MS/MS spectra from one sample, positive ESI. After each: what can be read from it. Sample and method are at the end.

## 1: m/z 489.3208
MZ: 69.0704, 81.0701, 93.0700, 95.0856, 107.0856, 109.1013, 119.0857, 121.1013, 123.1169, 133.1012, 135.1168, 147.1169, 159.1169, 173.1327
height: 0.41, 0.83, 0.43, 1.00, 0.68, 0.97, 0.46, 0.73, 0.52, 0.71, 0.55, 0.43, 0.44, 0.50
ion: C5H9+, C6H9+, C7H9+, C7H11+, C8H11+, C8H13+, C9H11+, -, C9H15+, -, -, -, C12H15+, C13H17+
-> Ion formula C29H45O6+; adduct and structure open. Another ion of the same compound would help confirm this. Retention time: 284 s.

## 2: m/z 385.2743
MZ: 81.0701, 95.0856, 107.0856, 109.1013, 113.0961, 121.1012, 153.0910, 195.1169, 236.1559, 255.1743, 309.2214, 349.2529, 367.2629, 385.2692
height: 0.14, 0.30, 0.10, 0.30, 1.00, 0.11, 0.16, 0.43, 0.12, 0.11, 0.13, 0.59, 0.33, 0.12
ion: C6H9+, C7H11+, C8H11+, C8H13+, C7H13O+, -, C9H13O2+, C15H15+, C18H20+•, C18H23O+, C22H29O+ (C3H8O2 lost), C25H33O+ (2 H2O lost), C25H35O2+ (H2O lost), -
-> Ion formula C25H37O3+; adduct and structure open. Retention time: 285 s.

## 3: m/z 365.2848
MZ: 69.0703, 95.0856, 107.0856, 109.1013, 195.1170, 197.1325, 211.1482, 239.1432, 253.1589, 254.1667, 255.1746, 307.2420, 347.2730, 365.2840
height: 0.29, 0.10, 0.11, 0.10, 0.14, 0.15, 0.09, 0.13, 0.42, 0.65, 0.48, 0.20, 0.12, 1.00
ion: C5H9+, C7H11+, C8H11+, C8H13+, C15H15+, C15H17+, C16H19+, C17H19O+, C18H21O+, C18H22O+•, C18H23O+, C23H31+ (C3H6O lost), C26H35+ (H2O lost), C26H37O+ precursor
-> The ion is best explained as C26H37O+. Retention time: 285 s.

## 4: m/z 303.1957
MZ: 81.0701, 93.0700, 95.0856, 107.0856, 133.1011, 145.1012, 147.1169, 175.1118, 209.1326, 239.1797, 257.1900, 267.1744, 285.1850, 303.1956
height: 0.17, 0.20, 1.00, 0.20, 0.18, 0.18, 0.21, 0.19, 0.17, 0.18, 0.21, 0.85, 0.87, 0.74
ion: C6H9+, C7H9+, C7H11+, C8H11+, -, -, -, C12H15O+, C16H17+ (C3H10O3 lost), C18H23+ (CH2O2 + H2O lost), C18H25O+ (CH2O2 lost), C19H23O+ (2 H2O lost), C19H25O2+ (H2O lost), C19H27O3+ precursor
-> Ion formula C19H27O3+; adduct and structure open. Retention time: 286 s.
Structure candidates for C19H26O3 [M+H]+, most likely first: CC12CCC3C(CC(=O)C4CC(=O)CCC43C)C1CCC2=O 5% | CC12CCC3C(CC(=O)C45OC4CCCC35C)C1CCC2=O 5% | CC12CCC3C(CCC4CC(=O)C(=O)CC43C)C1CCC2=O 3% | other 87%

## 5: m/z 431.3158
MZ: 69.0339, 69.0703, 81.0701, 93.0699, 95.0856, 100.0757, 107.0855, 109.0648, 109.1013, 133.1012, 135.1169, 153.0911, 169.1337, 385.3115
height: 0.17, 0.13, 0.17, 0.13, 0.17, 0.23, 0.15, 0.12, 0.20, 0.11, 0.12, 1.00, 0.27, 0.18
ion: C4H5O+, C5H9+, C6H9+, C7H9+, C7H11+, -, C8H11+, C7H9O+, C8H13+, -, -, C9H13O2+, -, C26H41O2+ (CH2O2 lost)
-> Ion formula C27H43O4+; adduct and structure open. Retention time: 287 s.

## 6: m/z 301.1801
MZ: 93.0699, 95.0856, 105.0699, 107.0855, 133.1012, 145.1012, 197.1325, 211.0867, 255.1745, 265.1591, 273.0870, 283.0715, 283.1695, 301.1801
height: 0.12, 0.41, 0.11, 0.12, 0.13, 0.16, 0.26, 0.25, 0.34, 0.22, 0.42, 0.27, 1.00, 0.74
ion: C7H9+, C7H11+, C8H9+, C8H11+, -, -, C15H17+, -, C18H23O+ (CH2O2 lost), C19H21O+ (2 H2O lost), -, -, C19H23O2+ (H2O lost), C19H25O3+ precursor
-> Ion formula C19H25O3+; adduct and structure open. Retention time: 287 s.
Structure candidates, most likely first: CC12CCC3C(CC(=O)C45OC4C(O)CCC35C)C1CCC2=O as [M+H-H2O]+ 7% | CC12CCC3C(CC(=O)C4=CCCCC43C=O)C1CCC2=O as [M+H]+ 6% | Androst-4-ene-3, 6, 17-trione, CC12CCC3C(CC(=O)C4=CC(=O)CCC43C)C1CCC2=O as [M+H]+ 3% | CC12CCC3C(C(=O)C(=O)C4CC(O)CCC43C)C1CCC2=O as [M+H-H2O]+ 3% | other 81%

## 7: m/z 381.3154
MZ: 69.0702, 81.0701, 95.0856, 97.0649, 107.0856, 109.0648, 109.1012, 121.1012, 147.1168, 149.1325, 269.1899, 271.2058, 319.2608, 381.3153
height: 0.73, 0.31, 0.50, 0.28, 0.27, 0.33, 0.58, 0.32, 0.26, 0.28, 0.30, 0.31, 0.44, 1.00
ion: C5H9+, C6H9+, C7H11+, C6H9O+, C8H11+, C7H9O+, C8H13+, -, -, C11H17+, C19H25O+, C19H27O+, -, C27H41O+ precursor
-> Best ion formula, uncertain: C27H41O+. Retention time: 288 s.

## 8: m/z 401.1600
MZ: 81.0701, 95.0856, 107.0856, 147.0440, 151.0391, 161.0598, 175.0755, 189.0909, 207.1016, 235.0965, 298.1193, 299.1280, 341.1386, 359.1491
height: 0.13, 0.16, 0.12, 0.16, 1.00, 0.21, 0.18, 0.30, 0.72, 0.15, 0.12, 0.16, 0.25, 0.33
ion: C6H9+, C7H11+, C8H11+, C9H7O2+, C8H7O3+, C10H9O2+, C11H11O2+, C12H13O2+, C12H15O3+, C13H15O4+, C18H18O4+•, C18H19O4+, C20H21O5+ (C2H4O2 lost), C20H23O6+ (C2H2O lost)
-> Best ion formula, uncertain: C22H25O7+. Retention time: 289 s.

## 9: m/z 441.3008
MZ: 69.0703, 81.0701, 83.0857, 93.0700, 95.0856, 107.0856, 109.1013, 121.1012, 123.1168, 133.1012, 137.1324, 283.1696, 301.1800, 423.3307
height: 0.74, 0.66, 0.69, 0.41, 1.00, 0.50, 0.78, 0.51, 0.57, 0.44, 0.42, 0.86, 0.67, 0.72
ion: C5H9+, C6H9+, C6H11+, C7H9+, C7H11+, C8H11+, C8H13+, -, C9H15+, -, C10H17+, C19H23O2+, C19H25O3+, -
-> Ion formula C28H41O4+; adduct and structure open. Retention time: 290 s.

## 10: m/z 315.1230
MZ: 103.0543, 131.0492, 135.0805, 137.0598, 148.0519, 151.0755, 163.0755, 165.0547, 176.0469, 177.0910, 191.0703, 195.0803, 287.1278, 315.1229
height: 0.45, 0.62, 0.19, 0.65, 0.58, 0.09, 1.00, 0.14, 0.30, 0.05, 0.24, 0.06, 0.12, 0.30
ion: C8H7+, C9H7O+, C9H11O+, C8H9O2+, C9H8O2+•, C9H11O2+, C10H11O2+, C9H9O3+, C10H8O3+•, C11H13O2+, C11H11O3+, C14H11O+, C17H19O4+ (CO lost), C18H19O5+ precursor
-> Likely formula C18H18O5 ([M+H]+, ion C18H19O5+). Retention time: 291 s.

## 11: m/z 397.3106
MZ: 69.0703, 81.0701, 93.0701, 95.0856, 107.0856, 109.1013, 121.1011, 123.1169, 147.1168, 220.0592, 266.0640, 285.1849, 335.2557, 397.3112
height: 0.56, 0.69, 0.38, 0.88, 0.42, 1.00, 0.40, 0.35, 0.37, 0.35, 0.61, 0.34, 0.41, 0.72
ion: C5H9+, C6H9+, C7H9+, C7H11+, C8H11+, C8H13+, -, C9H15+, -, -, -, C19H25O2+, -, C27H41O2+ precursor
-> Ion formula C27H41O2+; adduct and structure open. Retention time: 291 s.

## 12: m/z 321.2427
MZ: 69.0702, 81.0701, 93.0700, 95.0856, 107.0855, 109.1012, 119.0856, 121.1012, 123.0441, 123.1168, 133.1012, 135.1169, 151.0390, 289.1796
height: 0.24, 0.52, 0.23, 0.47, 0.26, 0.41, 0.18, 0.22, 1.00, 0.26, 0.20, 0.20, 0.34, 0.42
ion: C5H9+, C6H9+, C7H9+, C7H11+, C8H11+, C8H13+, C9H11+, -, C7H7O2+, C9H15+, -, -, C8H7O3+, -
-> Likely formula C20H32O3 ([M+H]+, ion C20H33O3+). Retention time: 292 s.

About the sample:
Source given for the study: environmental samples
Acquired on: Q Exactive
Study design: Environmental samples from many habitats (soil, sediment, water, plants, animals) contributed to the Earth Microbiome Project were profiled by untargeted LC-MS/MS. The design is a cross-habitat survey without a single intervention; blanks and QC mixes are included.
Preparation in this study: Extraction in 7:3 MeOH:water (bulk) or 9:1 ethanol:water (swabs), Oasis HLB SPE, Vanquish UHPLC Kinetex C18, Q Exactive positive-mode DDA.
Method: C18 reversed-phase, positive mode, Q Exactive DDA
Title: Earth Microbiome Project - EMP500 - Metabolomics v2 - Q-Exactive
